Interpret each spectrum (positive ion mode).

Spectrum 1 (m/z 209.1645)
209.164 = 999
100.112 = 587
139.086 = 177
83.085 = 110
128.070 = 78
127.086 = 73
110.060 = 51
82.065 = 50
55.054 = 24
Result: The ion is C12H21N2O+. Estimated probability 1.00. It comes off at 3.5 min.
Peaks:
- m/z 209.164 C12H21N2O+ precursor
- m/z 139.086 C7H11N2O+
- m/z 127.086 C6H11N2O+
- m/z 110.060 C6H8NO+
- m/z 100.112 C6H14N+
- m/z 83.085 C6H11+
- m/z 82.065 C5H8N+
- m/z 55.054 C4H7+

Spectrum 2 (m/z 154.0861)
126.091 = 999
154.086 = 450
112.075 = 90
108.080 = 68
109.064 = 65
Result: The ion is C8H12NO2+. Estimated probability 1.00. It comes off at 3.2 min.
Peaks:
- m/z 154.086 C8H12NO2+ precursor
- m/z 126.091 C7H12NO+
- m/z 112.075 C6H10NO+
- m/z 109.064 C7H9O+
- m/z 108.080 C7H10N+

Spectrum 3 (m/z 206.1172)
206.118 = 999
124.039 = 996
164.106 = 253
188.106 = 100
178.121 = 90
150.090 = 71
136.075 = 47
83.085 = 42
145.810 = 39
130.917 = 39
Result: C12H16NO2+; most likely C12H15NO2 as [M+H]+. No structure assigned. Estimated probability 0.94. It comes off at 2.1 min.
Peaks:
- m/z 206.118 C12H16NO2+ precursor
- m/z 188.106 C12H14NO+
- m/z 178.121 C11H16NO+
- m/z 164.106 C10H14NO+
- m/z 136.075 C8H10NO+
- m/z 124.039 C6H6NO2+
- m/z 83.085 C6H11+

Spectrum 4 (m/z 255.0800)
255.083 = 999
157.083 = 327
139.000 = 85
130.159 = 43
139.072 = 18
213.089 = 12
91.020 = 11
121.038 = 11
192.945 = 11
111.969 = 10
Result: Not annotated. It comes off at 4.2 min.

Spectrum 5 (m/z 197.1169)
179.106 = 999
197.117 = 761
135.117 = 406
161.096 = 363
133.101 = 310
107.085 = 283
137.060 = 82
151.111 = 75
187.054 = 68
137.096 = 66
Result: [M+H]+, C11H16O3, CC1(C)CC(O)CC2(C)OC(=O)C=C12, Loliolide [level 2] Regioisomers cannot be ruled out by MS2. Compound class: Organoheterocyclic compounds > Benzofurans. It comes off at 2.0 min.
Peaks:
- m/z 197.117 C11H17O3+ precursor
- m/z 179.106 C11H15O2+
- m/z 161.096 C11H13O+
- m/z 151.111 C10H15O+
- m/z 137.096 C9H13O+
- m/z 137.060 C8H9O2+
- m/z 135.117 C10H15+
- m/z 133.101 C10H13+
- m/z 107.085 C8H11+

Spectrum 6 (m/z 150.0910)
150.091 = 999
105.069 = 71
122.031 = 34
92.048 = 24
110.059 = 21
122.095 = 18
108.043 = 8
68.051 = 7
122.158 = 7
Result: The ion is C9H12NO+. Possibly formed in the source. Estimated probability 0.92. It comes off at 2.5 min.
Peaks:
- m/z 150.091 C9H12NO+ precursor
- m/z 122.095 C8H12N+
- m/z 110.059 C6H8NO+
- m/z 108.043 C6H6NO+
- m/z 105.069 C8H9+
- m/z 92.048 C6H6N+

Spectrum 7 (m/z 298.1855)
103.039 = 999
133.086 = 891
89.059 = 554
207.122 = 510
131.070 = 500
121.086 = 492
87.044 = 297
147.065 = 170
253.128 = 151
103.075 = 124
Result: C12H28NO7+; most likely C12H24O7 as [M+NH4]+. No structure assigned. Class: Carboxylic acids and derivatives. Estimated probability 0.95. It comes off at 2.9 min.
Ranked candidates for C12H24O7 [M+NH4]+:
- CCOC(=O)COCCOCCOCCOCCO, p=0.48
- other, p=0.52
Peaks:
- m/z 253.128 C10H21O7+
- m/z 207.122 C9H19O5+
- m/z 147.065 C6H11O4+
- m/z 133.086 C6H13O3+
- m/z 131.070 C6H11O3+
- m/z 121.086 C5H13O3+
- m/z 103.075 C5H11O2+
- m/z 103.039 C4H7O3+
- m/z 89.059 C4H9O2+
- m/z 87.044 C4H7O2+

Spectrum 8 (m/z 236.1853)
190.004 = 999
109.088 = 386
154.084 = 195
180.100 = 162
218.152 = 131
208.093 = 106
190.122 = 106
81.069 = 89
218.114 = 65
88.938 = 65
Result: Unknown. It comes off at 4.0 min.

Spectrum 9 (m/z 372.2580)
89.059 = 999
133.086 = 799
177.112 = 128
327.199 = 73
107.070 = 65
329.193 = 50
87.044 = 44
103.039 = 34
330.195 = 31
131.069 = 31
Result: C16H38NO8+; most likely C16H34O8 as [M+NH4]+. No structure assigned. Class: Organooxygen compounds. Estimated probability 0.97. It comes off at 4.3 min.
Ranked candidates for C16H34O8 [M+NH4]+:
- CCOCCOCCOCCOCCOCCOCCOCCO, p=0.30
- other, p=0.70
Peaks:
- m/z 177.112 C8H17O4+
- m/z 133.086 C6H13O3+
- m/z 107.070 C4H11O3+
- m/z 89.059 C4H9O2+
- m/z 87.044 C4H7O2+

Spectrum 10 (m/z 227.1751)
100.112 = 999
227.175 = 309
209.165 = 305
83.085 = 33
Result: The ion is C12H23N2O2+. Estimated probability 1.00. It comes off at 3.4 min.
Peaks:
- m/z 227.175 C12H23N2O2+ precursor
- m/z 209.165 C12H21N2O+
- m/z 100.112 C6H14N+

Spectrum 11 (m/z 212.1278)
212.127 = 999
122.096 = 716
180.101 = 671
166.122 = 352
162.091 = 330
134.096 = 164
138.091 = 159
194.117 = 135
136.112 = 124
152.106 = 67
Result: C11H18NO3+; most likely C11H17NO3 as [M+H]+. No structure assigned. Estimated probability 0.96. It comes off at 1.2 min.
Peaks:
- m/z 212.127 C11H18NO3+ precursor
- m/z 194.117 C11H16NO2+
- m/z 180.101 C10H14NO2+
- m/z 166.122 C10H16NO+
- m/z 162.091 C10H12NO+
- m/z 152.106 C9H14NO+
- m/z 138.091 C8H12NO+
- m/z 136.112 C9H14N+
- m/z 134.096 C9H12N+
- m/z 122.096 C8H12N+

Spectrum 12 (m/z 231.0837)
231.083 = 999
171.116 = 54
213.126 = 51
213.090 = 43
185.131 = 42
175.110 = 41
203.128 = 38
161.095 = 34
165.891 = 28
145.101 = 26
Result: Unassigned. It comes off at 0.9 min.

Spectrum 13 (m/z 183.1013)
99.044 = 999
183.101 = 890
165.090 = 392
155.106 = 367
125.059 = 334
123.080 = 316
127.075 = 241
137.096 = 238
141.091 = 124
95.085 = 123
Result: The ion is C10H15O3+. Estimated probability 1.00. It comes off at 3.8 min.
Peaks:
- m/z 183.101 C10H15O3+ precursor
- m/z 165.090 C10H13O2+
- m/z 155.106 C9H15O2+
- m/z 141.091 C8H13O2+
- m/z 137.096 C9H13O+
- m/z 127.075 C7H11O2+
- m/z 125.059 C7H9O2+
- m/z 123.080 C8H11O+
- m/z 99.044 C5H7O2+
- m/z 95.085 C7H11+

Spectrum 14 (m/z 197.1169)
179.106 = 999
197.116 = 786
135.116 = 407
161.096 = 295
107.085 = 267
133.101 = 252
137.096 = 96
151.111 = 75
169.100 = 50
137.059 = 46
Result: Putatively Loliolide (C11H16O3, [M+H]+): CC12CC(O)CC(C)(C)C1=CC(=O)O2 A positional isomer or stereoisomer could give the same spectrum. Belongs to Benzofurans. It comes off at 1.0 min.
Peaks:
- m/z 197.116 C11H17O3+ precursor
- m/z 179.106 C11H15O2+
- m/z 161.096 C11H13O+
- m/z 151.111 C10H15O+
- m/z 137.096 C9H13O+
- m/z 137.059 C8H9O2+
- m/z 135.116 C10H15+
- m/z 133.101 C10H13+
- m/z 107.085 C8H11+

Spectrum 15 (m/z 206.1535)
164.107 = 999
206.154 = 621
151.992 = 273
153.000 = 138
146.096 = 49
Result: The ion is C13H20NO+. Estimated probability 0.97. It comes off at 2.8 min.
Peaks:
- m/z 206.154 C13H20NO+ precursor
- m/z 164.107 C10H14NO+
- m/z 146.096 C10H12N+

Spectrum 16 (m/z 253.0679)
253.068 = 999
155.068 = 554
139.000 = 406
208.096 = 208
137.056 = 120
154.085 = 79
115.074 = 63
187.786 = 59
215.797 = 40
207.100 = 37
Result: Not annotated. It comes off at 4.1 min.

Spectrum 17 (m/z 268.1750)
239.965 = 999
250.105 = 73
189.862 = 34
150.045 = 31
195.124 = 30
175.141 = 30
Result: No confident match or formula. It comes off at 3.1 min.

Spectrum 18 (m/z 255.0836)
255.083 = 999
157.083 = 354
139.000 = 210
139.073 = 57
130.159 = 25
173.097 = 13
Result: C10H16NaO6+; most likely C10H16O6 as [M+Na]+. No structure assigned. Estimated probability 0.99. It comes off at 4.4 min.
Ranked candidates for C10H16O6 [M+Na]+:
- 4-[2,2-bis(hydroxymethyl)butoxy]-4-oxobut-2-enoic acid, CCC(CO)(CO)COC(=O)C=CC(=O)O, p=0.14
- 4-[2-(2-hydroxypropoxy)propoxy]-4-oxobut-2-enoic acid, CC(O)COC(C)COC(=O)C=CC(=O)O, p=0.07
- COCC(C)(COC)OC(=O)C=CC(=O)O, p=0.04
- other, p=0.75
Peaks:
- m/z 255.083 C10H16NaO6+ precursor
- m/z 157.083 C6H14NaO3+
- m/z 139.073 C6H12NaO2+
- m/z 139.000 C4H4NaO4+

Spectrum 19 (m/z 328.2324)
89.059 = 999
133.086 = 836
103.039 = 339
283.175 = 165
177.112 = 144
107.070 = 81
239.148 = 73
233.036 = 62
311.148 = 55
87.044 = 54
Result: C14H34NO7+; most likely C14H30O7 as [M+NH4]+. No structure assigned. Class: Organooxygen compounds. Estimated probability 0.92. It comes off at 3.7 min.
Ranked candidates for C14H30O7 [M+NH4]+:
- CCOCCOCCOCCOCCOCCOCCO, p=0.48
- CCC(O)COCCOCCOCCOCCOCCO, p=0.03
- other, p=0.49
Peaks:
- m/z 283.175 C12H27O7+
- m/z 239.148 C10H23O6+
- m/z 177.112 C8H17O4+
- m/z 133.086 C6H13O3+
- m/z 107.070 C4H11O3+
- m/z 103.039 C4H7O3+
- m/z 89.059 C4H9O2+
- m/z 87.044 C4H7O2+

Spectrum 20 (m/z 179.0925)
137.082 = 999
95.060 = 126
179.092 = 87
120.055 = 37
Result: The ion is C8H11N4O+. Estimated probability 1.00. It comes off at 0.2 min.
Peaks:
- m/z 179.092 C8H11N4O+ precursor
- m/z 137.082 C6H9N4+
- m/z 95.060 C5H7N2+

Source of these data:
Source given for the study: environmental samples
MS platform: Q Exactive
Preparation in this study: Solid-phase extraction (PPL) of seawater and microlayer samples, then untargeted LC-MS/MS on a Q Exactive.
Sample: setting: seaspray mesocosm; extract: solid-phase extraction (PPL); material: filter
Study: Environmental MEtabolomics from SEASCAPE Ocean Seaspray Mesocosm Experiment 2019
Tags: Environmental Metabolomics, Seaspray Aerosol, DOM, Dissolved Organic Matter, Exometabolome
